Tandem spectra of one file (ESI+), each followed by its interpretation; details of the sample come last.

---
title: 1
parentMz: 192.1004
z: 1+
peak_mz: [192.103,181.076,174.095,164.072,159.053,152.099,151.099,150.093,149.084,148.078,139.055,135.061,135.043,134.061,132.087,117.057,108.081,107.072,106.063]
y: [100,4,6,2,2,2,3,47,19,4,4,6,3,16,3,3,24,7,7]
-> The ion is C11H14NO2+. Confidence 1.00. RT = 2.4 min.
Assigned peaks: 192.103: C11H14NO2+ (precursor) | 164.072: C9H10NO2+ loss of C2H4 | 150.093: C9H12NO+ loss of C2H2O | 149.084: C9H11NO+• | 139.055: C11H7+ loss of 2 H2O + NH3 | 135.043: C8H7O2+ loss of C3H7N | 134.061: C8H8NO+ loss of C3H6O | 108.081: C7H10N+ loss of C4H4O2 | 107.072: C7H9N+•

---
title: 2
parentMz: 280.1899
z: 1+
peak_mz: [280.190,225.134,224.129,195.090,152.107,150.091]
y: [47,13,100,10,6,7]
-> Likely formula C16H25NO3 ([M+H]+, ion C16H26NO3+). Confidence 0.97. RT = 6.0 min.
Assigned peaks: 280.190: C16H26NO3+ (precursor) | 224.129: C12H18NO3+ loss of C4H8 | 152.107: C9H14NO+ | 150.091: C9H12NO+

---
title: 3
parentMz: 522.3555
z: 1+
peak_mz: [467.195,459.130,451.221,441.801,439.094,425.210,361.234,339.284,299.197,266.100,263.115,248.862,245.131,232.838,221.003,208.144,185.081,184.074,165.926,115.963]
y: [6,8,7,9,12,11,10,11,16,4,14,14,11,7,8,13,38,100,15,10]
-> The ion is C26H53NO7P+. Confidence 0.97. RT = 6.1 min.
Assigned peaks: 299.197: C13H32O5P+ | 208.144: C13H20O2+• | 185.081: C9H13O4+ | 184.074: C5H15NO4P+

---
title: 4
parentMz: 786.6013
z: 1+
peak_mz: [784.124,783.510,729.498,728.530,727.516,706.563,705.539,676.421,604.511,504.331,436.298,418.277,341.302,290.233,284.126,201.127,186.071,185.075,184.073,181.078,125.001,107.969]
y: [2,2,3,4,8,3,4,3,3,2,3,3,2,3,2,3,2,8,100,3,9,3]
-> The ion is C44H85NO8P+. Confidence 0.99. RT = 8.9 min.
Assigned peaks: 705.539: C39H78O8P+ loss of C5H7N | 184.073: C5H15NO4P+ | 125.001: C2H6O4P+

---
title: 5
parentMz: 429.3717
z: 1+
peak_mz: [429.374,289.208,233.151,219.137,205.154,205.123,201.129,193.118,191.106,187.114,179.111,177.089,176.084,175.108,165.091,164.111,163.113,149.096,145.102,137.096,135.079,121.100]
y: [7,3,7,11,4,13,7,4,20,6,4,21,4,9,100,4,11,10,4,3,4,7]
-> The ion is C29H49O2+. Confidence 0.99. RT = 9.1 min.
Assigned peaks: 429.374: C29H49O2+ (precursor) | 219.137: C14H19O2+ | 205.123: C13H17O2+ | 201.129: C14H17O+ | 191.106: C12H15O2+ | 165.091: C10H13O2+ | 163.113: C11H15O+ | 149.096: C10H13O+
Structure candidates, most likely first: 0.12 Cc1c(C)c2c(c(C)c1O)C=CC(C)(CCCC(C)CCCC(C)CCCC(C)C)O2 as [M+H]+ | 0.09 Tocopherylquinone, CC1=C(C)C(=O)C(CCC(C)(O)CCCC(C)CCCC(C)CCCC(C)C)=C(C)C1=O as [M+H-H2O]+ | 0.04 Cc1c(C)c2c(c(C)c1O)CCC(C)(CCCC(C)CCCC(C)CCCC(C)(C)O)O2 as [M+H-H2O]+ | 0.03 13-hydroxy-alpha-tocopherol, Cc1c(C)c2c(c(C)c1O)CCC(C)(CCCC(C)CCCC(C)CCCC(C)CO)O2 as [M+H-H2O]+ | 0.72 something else

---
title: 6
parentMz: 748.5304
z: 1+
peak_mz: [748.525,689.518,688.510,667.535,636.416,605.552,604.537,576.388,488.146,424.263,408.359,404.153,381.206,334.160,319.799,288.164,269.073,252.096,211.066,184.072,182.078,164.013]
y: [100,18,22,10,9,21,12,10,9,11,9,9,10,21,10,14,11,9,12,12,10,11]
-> Precursor ion composition C43H75NO7P+; no structure assigned. RT = 9.3 min.
Assigned peaks: 748.525: C43H75NO7P+ (precursor) | 688.510: C41H71NO5P+ loss of C2H4O2 | 636.416: C36H61O7P+• | 605.552: C39H73O4+ | 424.263: C23H39NO4P+ | 408.359: C22H51NO3P+ | 184.072: C9H12O4+•

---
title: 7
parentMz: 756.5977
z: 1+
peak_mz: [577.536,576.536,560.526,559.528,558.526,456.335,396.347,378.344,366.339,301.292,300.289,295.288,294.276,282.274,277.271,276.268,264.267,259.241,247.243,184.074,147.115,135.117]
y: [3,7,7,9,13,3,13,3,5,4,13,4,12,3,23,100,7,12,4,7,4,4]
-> Likely formula C43H81NO9 ([M+H]+, ion C43H82NO9+). Confidence 0.96. RT = 9.3 min.
Assigned peaks: 576.536: C37H70NO3+ | 560.526: C33H70NO5+ | 558.526: C37H68NO2+ | 396.347: C24H46NO3+ | 366.339: C23H44NO2+ | 300.289: C18H38NO2+ | 276.268: C19H34N+ | 264.267: C18H34N+ | 259.241: C19H31+ | 247.243: C18H31+ | 135.117: C10H15+

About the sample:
Organism: Trachymyrmex septentrionalis fungus garden (with Leucoagaricus fungus)
MS platform: maXis
Study design: Fungus gardens of the ant Trachymyrmex septentrionalis were collected from colonies at several sites and extracted with dichloromethane-methanol. The study is a survey of fungus garden chemistry by LC-MS/MS, with solvent blanks and standard mixes as controls.
Extract: dichloromethane-methanol 2:1
Latitude and longitude as deposited: 30.34 N, 84.25 W
Material: fungus garden
Setting: Florida (colony collection site)
Health: healthy
Method: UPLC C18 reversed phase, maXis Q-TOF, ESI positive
Project: Fungus-growing T. septentrionalis Gardens Extracts LC-MS/MS
